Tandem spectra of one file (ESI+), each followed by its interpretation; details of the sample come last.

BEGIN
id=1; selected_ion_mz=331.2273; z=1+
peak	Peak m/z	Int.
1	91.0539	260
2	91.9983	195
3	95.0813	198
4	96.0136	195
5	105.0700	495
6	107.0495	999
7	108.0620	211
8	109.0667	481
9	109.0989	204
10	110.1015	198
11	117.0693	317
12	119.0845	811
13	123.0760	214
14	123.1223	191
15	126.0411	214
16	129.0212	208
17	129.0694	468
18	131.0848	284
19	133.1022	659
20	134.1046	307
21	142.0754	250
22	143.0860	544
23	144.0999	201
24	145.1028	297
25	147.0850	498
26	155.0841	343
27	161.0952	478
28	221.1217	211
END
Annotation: The ion is C21H31O3+. Elutes at 438 s.
Peaks: 161.0952: C11H13O+; 155.0841: C12H11+; 145.1028: C11H13+; 143.0860: C11H11+; 133.1022: C10H13+; 131.0848: C10H11+; 129.0694: C10H9+; 119.0845: C9H11+; 117.0693: C9H9+; 109.0667: C7H9O+; 107.0495: C7H7O+; 105.0700: C8H9+; 91.0539: C7H7+
Ranked candidates for C21H30O3 [M+H]+: Bezisterim, C#CC1(O)CCC2C3C(O)C=C4CC(O)CCC4(C)C3CCC21C 0.10; Diendiol, CC12CC(O)C3C(CCC4=CC(=O)CCC43C)C1CCC2=CCO 0.03; not listed 0.87

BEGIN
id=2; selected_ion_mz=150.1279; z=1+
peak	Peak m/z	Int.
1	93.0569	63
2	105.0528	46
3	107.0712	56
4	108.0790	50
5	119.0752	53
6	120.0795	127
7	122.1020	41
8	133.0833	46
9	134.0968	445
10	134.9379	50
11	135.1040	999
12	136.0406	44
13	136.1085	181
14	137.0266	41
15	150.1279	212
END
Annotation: The ion is C10H16N+. Likely class: Pyridines and derivatives. Elutes at 162 s.
Peaks: 150.1279: precursor; 134.0968: C9H12N+; 120.0795: C8H10N+; 108.0790: C7H10N+

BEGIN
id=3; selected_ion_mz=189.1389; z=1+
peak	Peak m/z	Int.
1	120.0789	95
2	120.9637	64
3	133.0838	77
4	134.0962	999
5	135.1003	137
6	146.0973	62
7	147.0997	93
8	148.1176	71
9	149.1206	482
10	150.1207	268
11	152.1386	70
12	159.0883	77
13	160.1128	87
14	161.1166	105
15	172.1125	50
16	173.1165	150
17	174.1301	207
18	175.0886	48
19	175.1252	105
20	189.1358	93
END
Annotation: The ion is C12H17N2+. Elutes at 679 s.
Peaks: 172.1125: C12H14N+; 160.1128: C11H14N+; 146.0973: C10H12N+; 134.0962: C9H12N+; 120.0789: C8H10N+

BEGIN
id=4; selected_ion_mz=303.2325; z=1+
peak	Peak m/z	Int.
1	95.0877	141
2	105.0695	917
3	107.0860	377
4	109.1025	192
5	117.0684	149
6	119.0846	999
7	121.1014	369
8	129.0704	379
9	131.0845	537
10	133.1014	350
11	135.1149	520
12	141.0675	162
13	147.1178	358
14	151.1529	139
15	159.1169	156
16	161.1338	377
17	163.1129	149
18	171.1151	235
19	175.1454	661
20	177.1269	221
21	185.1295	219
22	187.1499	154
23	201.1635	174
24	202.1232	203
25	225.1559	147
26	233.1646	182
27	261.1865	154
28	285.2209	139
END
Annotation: The ion is C20H31O2+. Elutes at 449 s.
Peaks: 285.2209: C20H29O+; 261.1865: C17H25O2+; 201.1635: C15H21+; 187.1499: C14H19+; 177.1269: C12H17O+; 171.1151: C13H15+; 163.1129: C11H15O+; 161.1338: C12H17+; 159.1169: C12H15+; 147.1178: C11H15+; 135.1149: C10H15+; 133.1014: C10H13+; 131.0845: C10H11+; 129.0704: C10H9+; 121.1014: C9H13+; 119.0846: C9H11+; 117.0684: C9H9+; 109.1025: C8H13+; 107.0860: C8H11+; 105.0695: C8H9+

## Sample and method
Species: Acropora yongei
MS platform: maXis
Extract: 70% methanol
Material: coral tissue extract
Method: C18 UPLC, positive ESI, maXis Q-TOF
Study: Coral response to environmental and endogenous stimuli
Keywords: coral, bleaching, growth, ontogeny
MassIVE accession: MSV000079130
